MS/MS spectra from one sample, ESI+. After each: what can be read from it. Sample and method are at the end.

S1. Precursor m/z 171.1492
	83.0855:161 C6H11+ (loss of C3H8N2O)
	88.9525:363
	89.0708:713 C3H9N2O+ (loss of C6H10)
	93.0697:44 C7H9+ (loss of C2H10N2O)
	97.0074:34
	106.9631:70
	107.0854:70 C8H11+ (loss of CH8N2O)
	111.0437:48
	111.0801:57 C7H11O+ (loss of C2H8N2)
	124.9733:41
	125.0595:40
	125.0959:74 C8H13O+ (loss of CH6N2)
	147.9450:73
	147.9691:114
	147.9886:39
	148.0178:49
	153.0908:79
	171.1489:999 C9H19N2O+ precursor
Call: C9H19N2O+; most likely C9H18N2O as [M+H]+. No structure assigned. Estimated probability 0.94. tR 13.5 min.

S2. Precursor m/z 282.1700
	84.9598:82
	90.9764:104
	93.0696:80 C7H9+ (loss of C8H15NO4)
	95.0855:94 C7H11+ (loss of C8H13NO4)
	159.1169:81
	163.0756:89 C10H11O2+ (loss of C5H13NO2)
	183.1168:356 C14H15+ (loss of CH9NO4)
	201.1264:409 C14H17O+ (loss of CH7NO3)
	211.1109:112 C15H15O+ (loss of H9NO3)
	219.1380:329 C14H19O2+ (loss of CH5NO2)
	229.1220:744 C15H17O2+ (loss of 2 H2O + NH3)
	247.1315:630 C15H19O3+ (loss of H2O + NH3)
	258.8815:101
	265.1117:117
	265.1428:999 C15H21O4+ (loss of NH3)
	265.1725:92
	265.1775:81
	282.1725:112 C15H24NO4+ precursor
Call: C15H24NO4+; most likely C15H20O4 as [M+NH4]+. No structure assigned. Estimated probability 0.97. tR 13.6 min.

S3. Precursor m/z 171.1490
	83.0855:151 C6H11+ (loss of C3H8N2O)
	88.9525:325
	89.0708:648 C3H9N2O+ (loss of C6H10)
	93.0698:42 C7H9+ (loss of C2H10N2O)
	97.0645:32 C6H9O+ (loss of C3H10N2)
	106.9629:70
	107.0853:96 C8H11+ (loss of CH8N2O)
	111.0438:53
	111.0802:56 C7H11O+ (loss of C2H8N2)
	124.9732:39
	125.0593:40
	125.0958:78 C8H13O+ (loss of CH6N2)
	147.9445:57
	147.9691:67
	147.9900:34
	148.0177:52
	153.0910:70
	171.1488:999 C9H19N2O+ precursor
Call: C9H19N2O+; most likely C9H18N2O as [M+H]+. No structure assigned. Estimated probability 0.94. tR 13.7 min.

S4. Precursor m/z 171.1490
	81.0699:31 C6H9+ (loss of C3H10N2O)
	83.0855:155 C6H11+ (loss of C3H8N2O)
	88.9525:276
	89.0708:673 C3H9N2O+ (loss of C6H10)
	93.0696:53 C7H9+ (loss of C2H10N2O)
	97.0073:30
	106.9629:79
	107.0853:93 C8H11+ (loss of CH8N2O)
	111.0438:67
	111.0801:62 C7H11O+ (loss of C2H8N2)
	125.0594:40
	125.0959:73 C8H13O+ (loss of CH6N2)
	147.9447:56
	147.9690:72
	148.0179:50
	153.0539:37
	153.0908:78
	171.1488:999 C9H19N2O+ precursor
Call: C9H19N2O+; most likely C9H18N2O as [M+H]+. No structure assigned. Estimated probability 0.94. tR 13.8 min.

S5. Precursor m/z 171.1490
	81.0696:36 C6H9+ (loss of C3H10N2O)
	83.0856:160 C6H11+ (loss of C3H8N2O)
	88.9525:277
	89.0708:697 C3H9N2O+ (loss of C6H10)
	93.0697:51 C7H9+ (loss of C2H10N2O)
	97.0647:47 C6H9O+ (loss of C3H10N2)
	106.9628:54
	107.0853:92 C8H11+ (loss of CH8N2O)
	111.0440:65
	111.0803:80 C7H11O+ (loss of C2H8N2)
	125.0596:55
	125.0959:82 C8H13O+ (loss of CH6N2)
	147.9449:55
	147.9691:61
	148.0176:45
	153.0542:40
	153.0908:97
	171.1489:999 C9H19N2O+ precursor
Call: C9H19N2O+; most likely C9H18N2O as [M+H]+. No structure assigned. Estimated probability 0.94. tR 13.9 min.

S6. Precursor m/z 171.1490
	83.0855:158 C6H11+ (loss of C3H8N2O)
	88.9524:201
	89.0708:631 C3H9N2O+ (loss of C6H10)
	93.0696:42 C7H9+ (loss of C2H10N2O)
	97.0647:38 C6H9O+ (loss of C3H10N2)
	106.9629:43
	107.0854:102 C8H11+ (loss of CH8N2O)
	111.0440:60
	111.0802:63 C7H11O+ (loss of C2H8N2)
	125.0594:59
	125.0958:97 C8H13O+ (loss of CH6N2)
	135.0804:35
	147.9451:46
	147.9694:47
	148.0178:36
	153.0548:35
	153.0907:75
	171.1488:999 C9H19N2O+ precursor
Call: C9H19N2O+; most likely C9H18N2O as [M+H]+. No structure assigned. Estimated probability 0.94. tR 14.0 min.

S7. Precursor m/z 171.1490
	83.0856:162 C6H11+ (loss of C3H8N2O)
	88.9525:227
	89.0709:660 C3H9N2O+ (loss of C6H10)
	93.0696:43 C7H9+ (loss of C2H10N2O)
	97.0648:50 C6H9O+ (loss of C3H10N2)
	106.9633:43
	107.0853:114 C8H11+ (loss of CH8N2O)
	109.1010:45 C8H13+ (loss of CH6N2O)
	111.0438:86
	111.0802:66 C7H11O+ (loss of C2H8N2)
	125.0595:56
	125.0958:97 C8H13O+ (loss of CH6N2)
	147.9447:54
	147.9693:47
	148.0182:42
	153.0547:42
	153.0908:84
	171.1489:999 C9H19N2O+ precursor
Call: C9H19N2O+; most likely C9H18N2O as [M+H]+. No structure assigned. Estimated probability 0.94. tR 14.2 min.

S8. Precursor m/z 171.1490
	79.0541:47 C6H7+ (loss of C3H12N2O)
	83.0854:166 C6H11+ (loss of C3H8N2O)
	88.9525:247
	89.0708:653 C3H9N2O+ (loss of C6H10)
	93.0697:65 C7H9+ (loss of C2H10N2O)
	97.0646:43 C6H9O+ (loss of C3H10N2)
	106.9632:47
	107.0854:107 C8H11+ (loss of CH8N2O)
	111.0438:86
	111.0804:58 C7H11O+ (loss of C2H8N2)
	125.0594:65
	125.0958:105 C8H13O+ (loss of CH6N2)
	135.0800:42
	147.9449:40
	147.9689:55
	153.0547:39
	153.0907:102
	171.1488:999 C9H19N2O+ precursor
Call: C9H19N2O+; most likely C9H18N2O as [M+H]+. No structure assigned. Estimated probability 0.94. tR 14.2 min.
